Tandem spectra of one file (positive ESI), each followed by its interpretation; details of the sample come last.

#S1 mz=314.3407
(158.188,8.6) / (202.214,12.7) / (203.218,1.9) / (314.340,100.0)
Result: Composition C20H44NO+; not identified further. Estimated probability 0.96. Eluted at 5.8 min.
Ranked candidates for C20H44NO [M]+: dimethyl-(nonoxymethyl)-octylazanium, CCCCCCCCCOC[N+](C)(C)CCCCCCCC 0.25; other 0.75
Peak formulas, by exact mass: 314.340 precursor; 202.214 C12H28NO+; 158.188 C10H24N+

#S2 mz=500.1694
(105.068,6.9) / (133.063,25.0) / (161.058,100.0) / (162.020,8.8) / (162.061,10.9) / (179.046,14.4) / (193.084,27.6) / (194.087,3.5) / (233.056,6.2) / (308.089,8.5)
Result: Likely formula C21H29N3O9S ([M+H]+, ion C21H30N3O9S+). Estimated probability 1.00. Eluted at 3.6 min.
Ranked candidates for C21H29N3O9S [M+H]+: S-sinapylglutathione, COc1cc(C=CCSCC(NC(=O)CCC(N)C(=O)O)C(=O)NCC(=O)O)cc(OC)c1O 0.43; sinapyl-glutathione, COc1cc(C=CCNC(CCC(=O)NC(CS)C(=O)NCC(=O)O)C(=O)O)cc(OC)c1O 0.06; other 0.51
Peak formulas, by exact mass: 193.084 C11H13O3+; 162.020 C5H8NO3S+; 161.058 C10H9O2+; 133.063 C9H9O+; 105.068 C8H9+

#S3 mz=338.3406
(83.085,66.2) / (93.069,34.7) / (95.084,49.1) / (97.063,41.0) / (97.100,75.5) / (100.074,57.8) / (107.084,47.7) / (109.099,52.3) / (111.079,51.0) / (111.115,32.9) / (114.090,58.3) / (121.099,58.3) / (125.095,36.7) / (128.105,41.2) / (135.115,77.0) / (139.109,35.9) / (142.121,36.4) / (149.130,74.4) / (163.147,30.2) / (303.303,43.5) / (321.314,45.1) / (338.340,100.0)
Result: Composition C22H44NO+; not identified further. Likely class: Fatty Acyls. Estimated probability 1.00. Eluted at 9.7 min.
Peak formulas, by exact mass: 338.340 precursor; 321.314 C22H41O+ loss of NH3; 303.303 C22H39+ loss of H2O + NH3; 163.147 C12H19+; 149.130 C11H17+; 142.121 C8H16NO+; 139.109 C9H15O+; 135.115 C10H15+; 128.105 C7H14NO+; 125.095 C8H13O+; 121.099 C9H13+; 114.090 C6H12NO+; 111.115 C8H15+; 111.079 C7H11O+; 109.099 C8H13+; 107.084 C8H11+; 100.074 C5H10NO+; 97.100 C7H13+; 97.063 C6H9O+; 95.084 C7H11+; 93.069 C7H9+; 83.085 C6H11+

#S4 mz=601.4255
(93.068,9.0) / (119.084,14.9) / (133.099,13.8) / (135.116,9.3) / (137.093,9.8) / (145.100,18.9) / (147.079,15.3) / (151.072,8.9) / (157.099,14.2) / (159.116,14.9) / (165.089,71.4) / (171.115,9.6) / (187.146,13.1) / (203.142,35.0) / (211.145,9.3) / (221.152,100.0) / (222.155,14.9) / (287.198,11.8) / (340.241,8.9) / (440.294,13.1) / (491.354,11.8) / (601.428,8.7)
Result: Composition C40H57O4+; not identified further. Estimated probability 1.00. Eluted at 9.1 min.
Peak formulas, by exact mass: 287.198 C19H27O2+; 221.152 C14H21O2+; 211.145 C16H19+; 203.142 C14H19O+; 187.146 C14H19+; 171.115 C13H15+; 165.089 C10H13O2+; 159.116 C12H15+; 157.099 C12H13+; 147.079 C10H11O+; 145.100 C11H13+; 135.116 C10H15+; 133.099 C10H13+; 119.084 C9H11+; 93.068 C7H9+

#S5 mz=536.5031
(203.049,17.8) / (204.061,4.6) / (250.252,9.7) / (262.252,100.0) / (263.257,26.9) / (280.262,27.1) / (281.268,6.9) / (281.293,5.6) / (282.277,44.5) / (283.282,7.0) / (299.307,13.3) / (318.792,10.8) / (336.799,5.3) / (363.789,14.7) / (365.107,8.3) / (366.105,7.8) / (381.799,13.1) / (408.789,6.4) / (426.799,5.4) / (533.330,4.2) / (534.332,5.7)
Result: Likely formula C34H65NO3 ([M+H]+, ion C34H66NO3+). Likely class: Sphingolipids. Estimated probability 0.95. Eluted at 11.0 min.
Peak formulas, by exact mass: 282.277 C18H36NO+; 280.262 C18H34NO+; 262.252 C18H32N+; 250.252 C17H32N+

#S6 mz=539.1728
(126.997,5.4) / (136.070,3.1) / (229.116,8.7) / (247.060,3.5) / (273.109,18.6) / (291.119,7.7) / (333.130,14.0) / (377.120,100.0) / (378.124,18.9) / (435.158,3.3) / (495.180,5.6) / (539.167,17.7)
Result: Likely formula C23H32O13 ([M+Na]+, ion C23H32NaO13+). Estimated probability 0.96. Eluted at 4.2 min.
Peak formulas, by exact mass: 539.167 precursor; 495.180 C22H32NaO11+ loss of CO2; 377.120 C19H21O8+; 229.116 C13H18NaO2+

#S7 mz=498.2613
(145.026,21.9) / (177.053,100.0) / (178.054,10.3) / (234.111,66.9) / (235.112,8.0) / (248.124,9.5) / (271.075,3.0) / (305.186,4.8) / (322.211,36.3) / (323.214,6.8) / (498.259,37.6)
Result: Neutral formula C27H35N3O6 ([M+H]+); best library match Di-feruloyl-spermidine, SMILES C(CCNCCCNC(=O)C=Cc1ccc(O)c(OC)c1)CNC(=O)C=Cc1ccc(O)c(OC)c1. Class: Phenols. Eluted at 4.0 min.
Peak formulas, by exact mass: 498.259 precursor; 305.186 C22H25O+; 234.111 C13H16NO3+ (piece *CCCNC(=O)C=Cc1ccc(O)c(OC)c1); 177.053 C10H9O3+ feruloyl acylium

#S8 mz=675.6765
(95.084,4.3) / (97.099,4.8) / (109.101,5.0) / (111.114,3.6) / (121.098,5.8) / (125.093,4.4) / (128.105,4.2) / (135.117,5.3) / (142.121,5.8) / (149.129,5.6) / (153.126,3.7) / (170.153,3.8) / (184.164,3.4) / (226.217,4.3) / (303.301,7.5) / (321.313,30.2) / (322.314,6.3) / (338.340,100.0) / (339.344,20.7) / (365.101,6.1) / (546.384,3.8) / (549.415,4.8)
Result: Composition C44H87N2O2+; not identified further. Estimated probability 0.99. Eluted at 9.7 min.
Peak formulas, by exact mass: 338.340 C22H44NO+; 321.313 C22H41O+; 303.301 C22H39+; 142.121 C8H16NO+; 128.105 C7H14NO+; 109.101 C8H13+; 97.099 C7H13+; 95.084 C7H11+

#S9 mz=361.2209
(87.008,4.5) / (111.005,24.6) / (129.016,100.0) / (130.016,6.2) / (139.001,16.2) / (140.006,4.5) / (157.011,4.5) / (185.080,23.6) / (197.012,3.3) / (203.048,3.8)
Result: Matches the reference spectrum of Tributyl citrate. Formula C18H32O7, ion [M+H]+, structure CCCCOC(=O)CC(O)(CC(=O)OCCCC)C(=O)OCCCC. Isomers are not excluded. (Organic acids and derivatives > Carboxylic acids and derivatives). Eluted at 7.5 min.
Peak formulas, by exact mass: 185.080 C9H13O4+; 157.011 C6H5O5+; 129.016 C5H5O4+; 111.005 C5H3O3+

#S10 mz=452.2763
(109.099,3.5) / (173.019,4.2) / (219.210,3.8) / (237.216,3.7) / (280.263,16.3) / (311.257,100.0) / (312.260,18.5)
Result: Lipid: LPE 16:1 (C21H42NO7P, [M+H]+). Eluted at 6.5 min.
Peak formulas, by exact mass: 173.019 C3H10O6P+

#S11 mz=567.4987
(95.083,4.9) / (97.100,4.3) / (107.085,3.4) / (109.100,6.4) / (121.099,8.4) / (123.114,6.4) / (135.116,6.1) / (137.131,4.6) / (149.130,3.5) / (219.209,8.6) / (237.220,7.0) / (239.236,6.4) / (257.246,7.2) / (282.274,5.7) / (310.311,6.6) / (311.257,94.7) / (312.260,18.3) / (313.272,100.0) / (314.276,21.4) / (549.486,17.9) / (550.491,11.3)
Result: Likely formula C35H66O5 ([M+H]+, ion C35H67O5+). Estimated probability 1.00. Eluted at 10.5 min.
Peak formulas, by exact mass: 549.486 C35H65O4+ loss of H2O; 313.272 C19H37O3+; 311.257 C19H35O3+; 257.246 C16H33O2+; 239.236 C16H31O+; 237.220 C16H29O+; 219.209 C16H27+; 137.131 C10H17+; 135.116 C10H15+; 121.099 C9H13+; 109.100 C8H13+; 97.100 C7H13+; 95.083 C7H11+

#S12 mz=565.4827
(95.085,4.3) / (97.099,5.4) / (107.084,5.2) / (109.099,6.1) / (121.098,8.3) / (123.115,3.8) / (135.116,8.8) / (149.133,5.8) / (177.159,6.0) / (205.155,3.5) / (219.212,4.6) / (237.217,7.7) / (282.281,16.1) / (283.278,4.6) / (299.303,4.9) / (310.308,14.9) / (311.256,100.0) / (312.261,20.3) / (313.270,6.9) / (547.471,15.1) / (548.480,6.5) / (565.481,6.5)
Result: Likely formula C35H64O5 ([M+H]+, ion C35H65O5+). Likely class: Glycerolipids. Estimated probability 0.95. Eluted at 10.7 min.
Peak formulas, by exact mass: 565.481 precursor; 313.270 C19H37O3+; 311.256 C19H35O3+; 237.217 C16H29O+; 135.116 C10H15+; 109.099 C8H13+; 107.084 C8H11+; 95.085 C7H11+

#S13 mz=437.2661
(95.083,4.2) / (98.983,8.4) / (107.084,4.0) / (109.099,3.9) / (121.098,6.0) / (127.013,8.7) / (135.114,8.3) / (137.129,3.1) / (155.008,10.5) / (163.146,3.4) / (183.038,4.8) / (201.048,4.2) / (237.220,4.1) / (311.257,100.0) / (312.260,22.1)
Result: Likely formula C21H41O7P ([M+H]+, ion C21H42O7P+). Likely class: Glycerophospholipids. Estimated probability 0.98. Eluted at 7.2 min.
Ranked candidates for C21H41O7P [M+H]+: CCCCCCC=CCCCCCCCC(=O)OCC(O)COP(=O)(O)OCC (in silico) 0.19; other 0.81
Peak formulas, by exact mass: 311.257 C19H35O3+; 237.220 C16H29O+; 183.038 C5H12O5P+; 155.008 C3H8O5P+; 127.013 C2H8O4P+; 98.983 H4O4P+; 95.083 C7H11+

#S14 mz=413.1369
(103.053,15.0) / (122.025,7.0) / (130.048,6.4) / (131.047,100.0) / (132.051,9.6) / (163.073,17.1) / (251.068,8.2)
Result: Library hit: COc1cc(C=CCNC(CCC(=O)NC(CS)C(=O)O)C(=O)O)ccc1O; C18H24N2O7S; [M+H]+. Isomers are not excluded. Eluted at 3.6 min.
Peak formulas, by exact mass: 163.073 C10H11O2+ (piece *CC=Cc1ccc(O)c(OC)c1); 131.047 C9H7O+; 130.048 C5H8NO3+; 122.025 C3H8NO2S+; 103.053 C8H7+

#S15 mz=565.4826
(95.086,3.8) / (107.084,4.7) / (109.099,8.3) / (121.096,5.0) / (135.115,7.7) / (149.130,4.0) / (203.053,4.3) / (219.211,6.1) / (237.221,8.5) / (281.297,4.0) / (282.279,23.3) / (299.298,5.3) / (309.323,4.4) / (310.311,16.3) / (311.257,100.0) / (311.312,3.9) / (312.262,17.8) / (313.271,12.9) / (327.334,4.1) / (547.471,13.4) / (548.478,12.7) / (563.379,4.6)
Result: Likely formula C35H64O5 ([M+H]+, ion C35H65O5+). Likely class: Glycerolipids. Estimated probability 0.95. Eluted at 10.1 min.
Peak formulas, by exact mass: 547.471 C35H63O4+ loss of H2O; 313.271 C19H37O3+; 311.257 C19H35O3+; 135.115 C10H15+; 107.084 C8H11+

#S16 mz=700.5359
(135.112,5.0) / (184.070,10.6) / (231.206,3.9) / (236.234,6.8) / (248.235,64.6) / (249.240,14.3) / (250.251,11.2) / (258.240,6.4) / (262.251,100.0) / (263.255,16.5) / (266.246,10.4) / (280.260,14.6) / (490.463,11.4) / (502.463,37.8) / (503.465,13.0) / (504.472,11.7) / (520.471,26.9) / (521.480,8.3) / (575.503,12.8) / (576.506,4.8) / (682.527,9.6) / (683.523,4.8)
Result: [M+H]+ of HexCer 33:2;O3, C39H73NO9. Estimated probability 0.95. Eluted at 9.7 min.
Peak formulas, by exact mass: 504.472 C33H62NO2+; 280.260 C18H34NO+; 266.246 C17H32NO+; 262.251 C18H32N+; 258.240 C15H32NO2+; 250.251 C17H32N+; 248.235 C17H30N+; 236.234 C16H30N+

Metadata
Source given for the study: food metagenome
Mass spectrometer: maXis
Sample: extract: ethanol-water (19:1); method: C18 reverse phase UHPLC, ESI positive, Bruker maXis impact HD; setting: solid material, frozen; food category: food_source_plant; material: Cantaloupe_muskmelon_raw
Title: GFOP - Food - Beverage - Data set 1
Keywords: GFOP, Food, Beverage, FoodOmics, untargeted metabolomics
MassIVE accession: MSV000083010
